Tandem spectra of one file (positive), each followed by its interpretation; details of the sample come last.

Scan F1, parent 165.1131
56.0497   202 (C3H6N+), 59.0606   129 (C2H7N2+),
68.0495   128 (C4H6N+ (loss of C4H7N3)), 81.0446   188 (C4H5N2+ (loss of C4H8N2)),
82.0650   108 (C5H8N+ (loss of C3H5N3)), 83.0602   654 (C4H7N2+ (loss of C4H6N2)),
95.0602   114 (C5H7N2+ (loss of C3H6N2)), 97.0759   224 (C5H9N2+ (loss of C3H4N2)),
107.0602   316 (C6H7N2+ (loss of C2H6N2)), 110.0711   123 (C5H8N3+ (loss of C3H5N)),
111.0790   110, 122.0711   465 (C6H8N3+ (loss of C2H5N)),
123.0914   177 (C7H11N2+ (loss of CH2N2)), 124.0867   633 (C6H10N3+ (loss of C2H3N)),
125.0946   164, 138.1025   154 (C7H12N3+ (loss of HCN)),
148.0866   491 (C8H10N3+ (loss of NH3)), 165.1133   999 (C8H13N4+ (precursor))
Identity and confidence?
Composition C8H13N4+; not identified further. (p = 1.00). tR 4.4 min.

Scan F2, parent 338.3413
55.0543   370 (C4H7+), 57.0701   282 (C4H9+),
67.0542   277 (C5H7+), 69.0699   510 (C5H9+),
71.0854   74 (C5H11+), 72.0804   72,
81.0696   343 (C6H9+), 83.0854   350 (C6H11+),
93.0697   210 (C7H9+), 95.0854   266 (C7H11+),
97.1011   270 (C7H13+), 107.0854   106 (C8H11+),
109.1010   74 (C8H13+), 111.0804   89 (C7H11O+),
121.1008   186 (C9H13+), 124.0755   98,
321.3152   236 (C22H41O+ (loss of NH3)), 338.3410   999 (C22H44NO+ (precursor))
Annotation?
Tentative: FA 22:1 amide (C22H43NO, [M+H]+). The chain is known only by its carbons and double bonds. (fatty acid amide). tR 4.5 min.

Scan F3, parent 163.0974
54.0341   676 (C3H4N+), 56.0497   45 (C3H6N+),
68.0495   58 (C4H6N+ (loss of C4H5N3)), 81.0446   428 (C4H5N2+ (loss of C4H6N2)),
82.0524   251, 83.0602   55 (C4H7N2+ (loss of C4H4N2)),
95.0602   206 (C5H7N2+ (loss of C3H4N2)), 97.0760   51 (C5H9N2+ (loss of C3H2N2)),
105.0445   50 (C6H5N2+ (loss of C2H6N2)), 108.0557   54 (C5H6N3+ (loss of C3H5N)),
120.0555   80 (C6H6N3+ (loss of C2H5N)), 121.0760   96 (C7H9N2+ (loss of CH2N2)),
122.0711   662 (C6H8N3+ (loss of C2H3N)), 123.0789   230 (C6H9N3+•),
136.0868   263 (C7H10N3+ (loss of HCN)), 140.0817   123,
146.0706   71 (C8H8N3+ (loss of NH3)), 163.0975   999 (C8H11N4+ (precursor))
Annotation?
Composition C8H11N4+; not identified further. (p = 1.00). tR 4.5 min.

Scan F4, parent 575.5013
55.0544   233 (C4H7+), 57.0701   459 (C4H9+),
59.0493   226 (C3H7O+), 67.0544   925 (C5H7+),
69.0699   257 (C5H9+), 71.0855   206 (C5H11+),
79.0541   201 (C6H7+), 81.0698   717 (C6H9+),
83.0855   298 (C6H11+), 93.0698   216 (C7H9+),
95.0853   787 (C7H11+), 97.1012   62 (C7H13+),
107.0855   82 (C8H11+), 109.1011   280 (C8H13+),
121.1012   75 (C9H13+), 123.1165   178 (C9H15+),
135.1168   76 (C10H15+), 575.5015   999 (C37H67O4+ (precursor))
Identity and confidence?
Composition C37H67O4+; not identified further. Likely class: Glycerolipids. (p = 1.00). tR 4.5 min.

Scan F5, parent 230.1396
70.0650   28 (C4H8N+), 82.0649   53 (C5H8N+),
86.0962   60 (C5H12N+), 100.0756   167,
107.0602   92 (C6H7N2+), 124.0867   115 (C6H10N3+),
128.0617   27, 145.0644   27,
148.0867   310 (C8H10N3+ (loss of C4H6N2)), 149.0820   18 (C7H9N4+ (loss of C5H7N)),
161.0415   18, 171.1377   50,
189.0366   64, 189.1133   74 (C10H13N4+ (loss of C2H3N)),
190.1205   18, 202.0318   63,
215.0400   22, 230.1399   999 (C12H16N5+ (precursor))
Annotation?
Likely formula C12H15N5 ([M+H]+, ion C12H16N5+). (p = 0.91). tR 4.5 min.

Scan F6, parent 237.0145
55.0544   38, 58.9952   60 (C2H3S+),
61.0108   661 (C2H5S+), 67.0542   81,
70.0651   58, 81.0699   79,
86.0057   67 (C3H4NS+), 95.0853   107,
111.0914   36, 112.0867   72,
114.1027   63, 133.0759   217 (C8H9N2+),
136.0867   39, 152.0161   155 (C7H6NOS+ (loss of C3H3NS)),
177.0116   786 (C8H5N2OS+ (loss of C2H4S)), 179.1294   37,
196.0065   63, 237.0153   999 (C10H9N2OS2+ (precursor))
Annotation?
Likely formula C10H8N2OS2 ([M+H]+, ion C10H9N2OS2+). Likely class: Benzothiazoles. (p = 0.94). tR 4.5 min.
Chance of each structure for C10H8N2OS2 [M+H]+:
2-(4,5-dihydro-1,3-thiazol-2-yl)-1,3-benzothiazol-6-ol, Oc1ccc2nc(C3=NCCS3)sc2c1: 0.53
not listed: 0.47

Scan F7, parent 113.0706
53.0025   47 (C3HO+ (loss of C2H8N2)), 54.0341   238 (C3H4N+ (loss of C2H5NO)),
56.0497   91 (C3H6N+ (loss of C2H3NO)), 58.0654   100 (C3H8N+ (loss of C2HNO)),
60.0446   85 (C2H6NO+ (loss of C3H3N)), 68.0495   78 (C4H6N+ (loss of CH3NO)),
69.0335   707 (C4H5O+ (loss of CH4N2)), 70.0287   239 (C3H4NO+ (loss of C2H5N)),
70.0651   502 (C4H8N+ (loss of HNCO)), 71.0603   44 (C3H7N2+ (loss of C2H2O)),
72.0806   83, 81.0447   71 (C4H5N2+ (loss of CH4O)),
83.0602   999 (C4H7N2+ (loss of CH2O)), 95.0602   95 (C5H7N2+ (loss of H2O)),
96.0078   146, 96.0443   70 (C5H6NO+ (loss of NH3)),
96.0806   335, 113.0707   274 (C5H9N2O+ (precursor))
Annotation?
Likely formula C5H8N2O ([M+H]+, ion C5H9N2O+). (p = 0.73). tR 4.5 min.
Chance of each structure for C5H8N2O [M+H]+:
2H-pyrimidin-1-ylmethanol, OCN1C=CC=NC1: 0.13
not listed: 0.87

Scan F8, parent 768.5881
57.0338   46 (C3H5O+), 57.0701   23,
59.0493   207 (C3H7O+), 60.0810   59 (C3H10N+),
67.0543   22, 71.0730   34,
81.0698   23, 86.0963   290 (C5H12N+),
87.0440   31, 91.0541   21,
98.9841   39, 115.0753   25,
117.0908   35, 124.9997   217 (C2H6O4P+),
184.0731   999 (C5H15NO4P+), 341.3040   32,
627.5332   43 (C41H71O4+)
Annotation?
[M+H]+ of PC O-36:4, C44H82NO7P (rule-based lipid annotation). tR 4.6 min.

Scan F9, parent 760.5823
59.0493   45 (C3H7O+), 60.0809   60 (C3H10N+),
71.0729   34, 86.0963   287 (C5H12N+),
98.9840   36, 104.1067   21,
124.9996   201 (C2H6O4P+), 184.0730   999 (C5H15NO4P+)
Best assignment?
phosphatidylcholine; PC 34:1; C42H82NO8P; [M+H]+. Only the total of carbons and double bonds is known. tR 4.6 min.

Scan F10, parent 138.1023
56.0497   191 (C3H6N+ (loss of C4H6N2)), 68.0496   57 (C4H6N+ (loss of C3H6N2)),
69.0448   50 (C3H5N2+ (loss of C4H7N)), 70.0651   113 (C4H8N+ (loss of C3H4N2)),
80.0494   80 (C5H6N+ (loss of C2H6N2)), 82.0650   41 (C5H8N+ (loss of C2H4N2)),
83.0602   69 (C4H7N2+ (loss of C3H5N)), 94.0650   79 (C6H8N+ (loss of CH4N2)),
95.0602   121 (C5H7N2+ (loss of C2H5N)), 96.0441   37,
96.0807   62 (C6H10N+ (loss of CH2N2)), 97.0759   204 (C5H9N2+ (loss of C2H3N)),
110.0602   45, 110.0713   47 (C5H8N3+ (loss of C2H4)),
111.0914   43 (C6H11N2+ (loss of HCN)), 120.0447   31,
121.0759   186 (C7H9N2+ (loss of NH3)), 138.1022   999 (C7H12N3+ (precursor))
What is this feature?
Composition C7H12N3+; not identified further. (p = 1.00). tR 4.6 min.

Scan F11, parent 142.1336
55.0546   490 (C4H7+ (loss of C3H9N3)), 56.0497   360 (C3H6N+ (loss of C4H10N2)),
58.0653   196 (C3H8N+ (loss of C4H8N2)), 59.0605   287 (C2H7N2+ (loss of C5H9N)),
69.0699   603 (C5H9+ (loss of C2H7N3)), 70.0651   999 (C4H8N+ (loss of C3H8N2)),
72.0808   234 (C4H10N+ (loss of C3H6N2)), 83.0854   270 (C6H11+ (loss of CH5N3)),
84.0807   453 (C5H10N+ (loss of C2H6N2)), 86.0599   237,
96.0807   350 (C6H10N+ (loss of CH6N2)), 97.0758   198 (C5H9N2+ (loss of C2H7N)),
100.0865   379 (C4H10N3+ (loss of C3H6)), 111.0915   236 (C6H11N2+ (loss of CH5N)),
112.0870   303 (C5H10N3+ (loss of C2H6)), 118.9672   221,
125.1070   320 (C7H13N2+ (loss of NH3)), 142.1339   391 (C7H16N3+ (precursor))
Which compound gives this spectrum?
Composition C7H16N3+; not identified further. (p = 0.91). tR 4.6 min.

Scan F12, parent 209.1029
70.0651   658 (C4H8N+), 81.0696   228 (C6H9+),
93.0695   253 (C7H9+), 95.0601   258 (C5H7N2+),
97.0759   464 (C5H9N2+), 98.0600   218 (C5H8NO+),
109.0756   230 (C6H9N2+), 110.0714   363 (C5H8N3+ (loss of C4H5NO2)),
111.0549   216 (C5H7N2O+ (loss of C4H6N2O)), 117.0333   226,
122.0708   314 (C6H8N3+ (loss of C3H5NO2)), 145.0282   324,
163.0582   704, 163.0977   999 (C8H11N4+ (loss of CH2O2)),
164.0816   385 (C8H10N3O+ (loss of CH3NO)), 177.0545   721,
181.0968   247, 209.1032   289 (C9H13N4O2+ (precursor))
Annotation?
Composition C9H13N4O2+; not identified further. (p = 0.90). tR 4.6 min.
Chance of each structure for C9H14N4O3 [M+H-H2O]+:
Carnosine, NCCC(=O)NC(Cc1cnc[nH]1)C(=O)O: 0.30
not listed: 0.70

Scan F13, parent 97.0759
53.0389   8, 54.0341   23 (C3H4N+ (loss of C2H5N)),
56.0497   274 (C3H6N+ (loss of C2H3N)), 57.0575   26,
68.0495   26 (C4H6N+ (loss of CH3N)), 69.0447   25 (C3H5N2+ (loss of C2H4)),
70.0651   197 (C4H8N+ (loss of HCN)), 80.0494   77 (C5H6N+ (loss of NH3)),
82.0525   44, 97.0759   999 (C5H9N2+ (precursor))
What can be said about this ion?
Composition C5H9N2+; not identified further. (p = 1.00). tR 4.6 min.

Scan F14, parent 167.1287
56.0497   259 (C3H6N+), 59.0606   224 (C2H7N2+),
68.0495   181 (C4H6N+ (loss of C4H9N3)), 70.0651   212 (C4H8N+ (loss of C4H7N3)),
82.0650   236 (C5H8N+ (loss of C3H7N3)), 83.0602   197 (C4H7N2+ (loss of C4H8N2)),
84.0806   176 (C5H10N+ (loss of C3H5N3)), 85.0759   224 (C4H9N2+ (loss of C4H6N2)),
109.0759   595 (C6H9N2+ (loss of C2H6N2)), 110.0837   178,
111.0914   242 (C6H11N2+ (loss of C2H4N2)), 112.0867   188 (C5H10N3+ (loss of C3H5N)),
121.0840   229, 124.0868   259 (C6H10N3+ (loss of C2H5N)),
125.0820   999 (C5H9N4+ (loss of C3H6)), 126.1023   242 (C6H12N3+ (loss of C2H3N)),
150.1023   591 (C8H12N3+ (loss of NH3)), 167.1288   731 (C8H15N4+ (precursor))
Annotation?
Composition C8H15N4+; not identified further. (p = 1.00). tR 4.6 min.

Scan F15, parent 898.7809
67.0543   704 (C5H7+), 69.0699   276 (C5H9+),
79.0541   252 (C6H7+), 81.0698   720 (C6H9+),
83.0854   173 (C6H11+), 91.0541   163 (C7H7+),
93.0697   260 (C7H9+), 95.0854   561 (C7H11+),
97.1011   88 (C7H13+), 105.0697   92 (C8H9+),
107.0853   152 (C8H11+), 109.1010   223 (C8H13+),
119.0853   69 (C9H11+), 121.1010   151 (C9H13+),
123.1165   76 (C9H15+), 135.1166   96 (C10H15+),
599.5021   597 (C39H67O4+), 601.5176   999 (C39H69O4+)
Annotation?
triacylglycerol; TG 54:5; C57H100O6; [M+NH4]+. tR 4.7 min.

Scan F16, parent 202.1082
68.0495   56 (C4H6N+), 79.0290   85 (C4H3N2+),
93.0446   140 (C5H5N2+), 95.0602   72 (C5H7N2+),
96.0442   58, 107.0603   72 (C6H7N2+ (loss of C4H5N3)),
120.0554   261 (C6H6N3+ (loss of C4H6N2)), 121.0632   112 (C6H7N3+•),
122.0710   58 (C6H8N3+ (loss of C4H4N2)), 134.0712   205 (C7H8N3+ (loss of C3H4N2)),
136.0868   58 (C7H10N3+ (loss of C3H2N2)), 143.1066   84,
160.0866   54 (C9H10N3+ (loss of CH2N2)), 161.0819   999 (C8H9N4+ (loss of C2H3N)),
162.0897   195 (C8H10N4+•), 175.0975   161 (C9H11N4+ (loss of HCN)),
179.0927   153, 202.1086   761 (C10H12N5+ (precursor))
Best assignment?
Composition C10H12N5+; not identified further. (p = 0.99). tR 4.7 min.

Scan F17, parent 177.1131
54.0341   116 (C3H4N+), 68.0495   113 (C4H6N+),
81.0448   80 (C4H5N2+ (loss of C5H8N2)), 83.0602   104 (C4H7N2+ (loss of C5H6N2)),
95.0603   302 (C5H7N2+ (loss of C4H6N2)), 97.0759   78 (C5H9N2+ (loss of C4H4N2)),
107.0601   91 (C6H7N2+ (loss of C3H6N2)), 109.0759   172 (C6H9N2+ (loss of C3H4N2)),
119.0601   87 (C7H7N2+ (loss of C2H6N2)), 122.0711   180 (C6H8N3+ (loss of C3H5N)),
134.0710   162 (C7H8N3+ (loss of C2H5N)), 135.0661   128 (C6H7N4+ (loss of C3H6)),
136.0869   387 (C7H10N3+ (loss of C2H3N)), 137.0946   226 (C7H11N3+•),
145.0284   157, 150.1022   137 (C8H12N3+ (loss of HCN)),
160.0869   133 (C9H10N3+ (loss of NH3)), 177.1135   999 (C9H13N4+ (precursor))
Annotation?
Composition C9H13N4+; not identified further. (p = 1.00). tR 4.7 min.

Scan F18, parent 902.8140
67.0543   391 (C5H7+), 69.0699   264 (C5H9+),
71.0856   62 (C5H11+), 79.0541   147 (C6H7+),
81.0698   411 (C6H9+), 83.0854   186 (C6H11+),
93.0698   166 (C7H9+), 95.0854   366 (C7H11+),
97.1010   101 (C7H13+), 107.0854   92 (C8H11+),
109.1011   157 (C8H13+), 121.1009   125 (C9H13+),
135.1167   93 (C10H15+), 575.5042   63 (C37H67O4+),
601.5173   174 (C39H69O4+), 602.5225   63,
603.5332   999 (C39H71O4+), 605.5483   171 (C39H73O4+)
Which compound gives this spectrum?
[M+NH4]+ of TG 54:3, C57H104O6 (rule-based lipid annotation). tR 4.7 min.

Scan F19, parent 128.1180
55.0545   42 (C4H7+ (loss of C2H7N3)), 57.0449   42,
58.0653   32 (C3H8N+ (loss of C3H6N2)), 59.0606   46,
70.0651   548 (C4H8N+ (loss of C2H6N2)), 82.0650   135 (C5H8N+ (loss of CH6N2)),
84.0808   31 (C5H10N+ (loss of CH4N2)), 85.0759   88,
86.0598   33, 86.0965   22,
100.0756   34, 111.0915   999 (C6H11N2+ (loss of NH3)),
128.1181   165 (C6H14N3+ (precursor))
Annotation?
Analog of 1-Methylhistamine (Cn1cnc(CCN)c1); mass difference +2.0157, +H2. (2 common, 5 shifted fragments) Formula C6H13N3, [M+H]+. The scaffold is a hypothesis. tR 4.8 min.

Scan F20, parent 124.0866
54.0341   22 (C3H4N+ (loss of C3H6N2)), 56.0497   40 (C3H6N+ (loss of C3H4N2)),
68.0494   18 (C4H6N+ (loss of C2H4N2)), 70.0652   6 (C4H8N+ (loss of C2H2N2)),
80.0494   54 (C5H6N+ (loss of CH4N2)), 81.0447   63 (C4H5N2+ (loss of C2H5N)),
82.0649   7 (C5H8N+ (loss of CH2N2)), 83.0602   135 (C4H7N2+ (loss of C2H3N)),
96.0444   28, 97.0759   36 (C5H9N2+ (loss of HCN)),
107.0602   74 (C6H7N2+ (loss of NH3)), 124.0868   999 (C6H10N3+ (precursor))
What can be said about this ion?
Composition C6H10N3+; not identified further. (p = 1.00). tR 4.8 min.

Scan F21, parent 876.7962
67.0543   516 (C5H7+), 69.0699   351 (C5H9+),
71.0855   170 (C5H11+), 79.0542   203 (C6H7+),
81.0698   518 (C6H9+), 83.0854   244 (C6H11+),
93.0696   175 (C7H9+), 95.0854   473 (C7H11+),
97.1010   131 (C7H13+), 109.1010   189 (C8H13+),
117.0909   135 (C6H13O2+), 121.1009   129 (C9H13+),
135.1169   101 (C10H15+), 184.0731   119,
575.5024   121 (C37H67O4+), 577.5172   999 (C37H69O4+),
579.5283   124, 603.5329   637 (C39H71O4+)
Best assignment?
Level 3: TG 52:2 | C55H102O6 | [M+NH4]+. Only the total of carbons and double bonds is known. tR 4.8 min.

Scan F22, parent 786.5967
57.0338   23, 59.0493   108 (C3H7O+),
60.0810   55 (C3H10N+), 71.0729   38,
86.0963   326 (C5H12N+), 98.9841   43 (H4O4P+),
104.1069   22, 124.9997   228 (C2H6O4P+),
184.0732   999 (C5H15NO4P+)
Best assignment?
phosphatidylcholine; PC 36:2; C44H84NO8P; [M+H]+. Only the total of carbons and double bonds is known. tR 4.8 min.

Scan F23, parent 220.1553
56.0497   228 (C3H6N+), 70.0651   247 (C4H8N+),
95.0600   293 (C5H7N2+), 97.0762   294 (C5H9N2+),
109.0758   390 (C6H9N2+), 110.0713   333 (C5H8N3+),
111.0915   346 (C6H11N2+), 112.0868   287 (C5H10N3+),
136.0873   344 (C7H10N3+ (loss of C4H8N2)), 137.0817   337 (C6H9N4+ (loss of C5H9N)),
138.1024   295 (C7H12N3+ (loss of C4H6N2)), 161.0825   285 (C8H9N4+ (loss of C3H9N)),
162.1029   267 (C9H12N3+ (loss of C2H6N2)), 177.1132   372,
178.1087   290 (C8H12N5+ (loss of C3H6)), 179.0928   262,
203.1291   319 (C11H15N4+ (loss of NH3)), 220.1541   999 (C11H18N5+ (precursor))
What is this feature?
Composition C11H18N5+; not identified further. Another ion of the same compound would help confirm this. (p = 0.98). tR 4.8 min.

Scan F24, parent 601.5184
55.0545   373 (C4H7+), 57.0701   75 (C4H9+),
59.0493   231 (C3H7O+), 67.0542   845 (C5H7+),
69.0698   407 (C5H9+), 79.0543   275 (C6H7+),
81.0698   999 (C6H9+), 83.0854   180 (C6H11+),
91.0540   86 (C7H7+), 93.0698   317 (C7H9+),
95.0854   799 (C7H11+), 97.1009   168 (C7H13+),
107.0852   97 (C8H11+), 109.1008   269 (C8H13+),
119.0852   66 (C9H11+), 121.1009   180 (C9H13+),
123.1165   70 (C9H15+), 601.5176   960 (C39H69O4+ (precursor))
Identity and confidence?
Composition C39H69O4+; not identified further. Likely class: Glycerolipids. (p = 0.99). tR 4.9 min.

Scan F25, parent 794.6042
57.0338   30, 59.0493   148 (C3H7O+),
60.0809   58 (C3H10N+), 71.0729   31,
86.0963   294 (C5H12N+), 98.9841   33,
104.1069   26, 117.0909   23,
124.9997   193 (C2H6O4P+), 184.0732   999 (C5H15NO4P+)
Identity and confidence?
ether phosphatidylcholine; PC O-38:5; C46H84NO7P; [M+H]+. tR 4.9 min.

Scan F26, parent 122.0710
54.0341   81 (C3H4N+ (loss of C3H4N2)), 68.0495   34 (C4H6N+ (loss of C2H2N2)),
70.0651   18, 80.0492   10 (C5H6N+ (loss of CH2N2)),
81.0447   161 (C4H5N2+ (loss of C2H3N)), 82.0524   72,
93.0446   6 (C5H5N2+ (loss of CH3N)), 94.0650   19,
95.0602   126 (C5H7N2+ (loss of HCN)), 105.0446   36 (C6H5N2+ (loss of NH3)),
105.0696   20, 107.0477   13,
107.0727   15, 122.0711   999 (C6H8N3+ (precursor))
Which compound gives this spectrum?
Composition C6H8N3+; not identified further. (p = 1.00). tR 4.9 min.

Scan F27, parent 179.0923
56.0133   282 (C2H2NO+), 56.0497   129 (C3H6N+),
68.0495   246 (C4H6N+), 70.0651   124 (C4H8N+),
83.0602   118 (C4H7N2+ (loss of C4H4N2O)), 95.0602   516 (C5H7N2+ (loss of C3H4N2O)),
97.0395   123 (C4H5N2O+ (loss of C4H6N2)), 97.0759   201 (C5H9N2+ (loss of C3H2N2O)),
109.0760   113 (C6H9N2+ (loss of C2H2N2O)), 110.0713   200 (C5H8N3+ (loss of C3H3NO)),
111.0915   130 (C6H11N2+ (loss of C2N2O)), 121.0760   137 (C7H9N2+ (loss of CH2N2O)),
136.0868   311 (C7H10N3+ (loss of HNCO)), 137.0820   999 (C6H9N4+ (loss of C2H2O)),
138.1024   355, 162.1023   257,
164.0400   124, 179.0930   383 (C8H11N4O+ (precursor))
Which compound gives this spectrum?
Composition C8H11N4O+; not identified further. (p = 0.97). tR 4.9 min.

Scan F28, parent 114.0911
55.0545   49 (C4H7+ (loss of C2H5NO)), 56.0497   20 (C3H6N+ (loss of C3H6O)),
58.0653   32 (C3H8N+ (loss of C3H4O)), 68.0495   48 (C4H6N+ (loss of C2H6O)),
69.0699   93 (C5H9+ (loss of CH3NO)), 70.0651   69 (C4H8N+ (loss of C2H4O)),
71.0602   17, 72.0443   20 (C3H6NO+ (loss of C3H6)),
72.0807   104 (C4H10N+ (loss of C2H2O)), 79.0541   120 (C6H7+ (loss of H2O + NH3)),
84.0635   23, 86.0599   29 (C4H8NO+ (loss of C2H4)),
86.0711   34, 86.0964   14 (C5H12N+ (loss of CO)),
96.0806   92 (C6H10N+ (loss of H2O)), 97.0650   27 (C6H9O+ (loss of NH3)),
97.0759   65, 114.0913   999 (C6H12NO+ (precursor))
Which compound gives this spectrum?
Composition C6H12NO+; not identified further. (p = 1.00). tR 4.9 min.

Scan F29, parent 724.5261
55.0545   167 (C4H7+), 57.0337   260 (C3H5O+),
59.0493   999 (C3H7O+), 67.0543   392 (C5H7+),
69.0699   229 (C5H9+), 79.0542   317 (C6H7+),
81.0697   338 (C6H9+), 91.0541   406 (C7H7+),
93.0698   330 (C7H9+), 95.0854   348 (C7H11+),
105.0697   238 (C8H9+), 107.0856   130 (C8H11+),
117.0907   132 (C6H13O2+), 119.0852   180 (C9H11+),
133.1011   114 (C10H13+), 266.2831   146 (C18H36N+),
361.2732   890 (C23H37O3+), 364.2603   338 (C18H39NO4P+)
What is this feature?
Composition C41H75NO7P+; not identified further. Likely class: Glycerophospholipids. (p = 1.00). tR 4.9 min.

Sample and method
Organism: Mus musculus
MS platform: Q Exactive
Preparation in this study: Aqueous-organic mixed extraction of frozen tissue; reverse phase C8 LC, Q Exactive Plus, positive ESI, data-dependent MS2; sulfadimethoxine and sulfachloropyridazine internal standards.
This injection: time: 89 days post infection; treatment: uninfected control; material: colon contents; method: reverse phase C8, positive ESI, Q Exactive Plus, ddMS2
Data set: Mice GIMap Large-Intestine Positive
MassIVE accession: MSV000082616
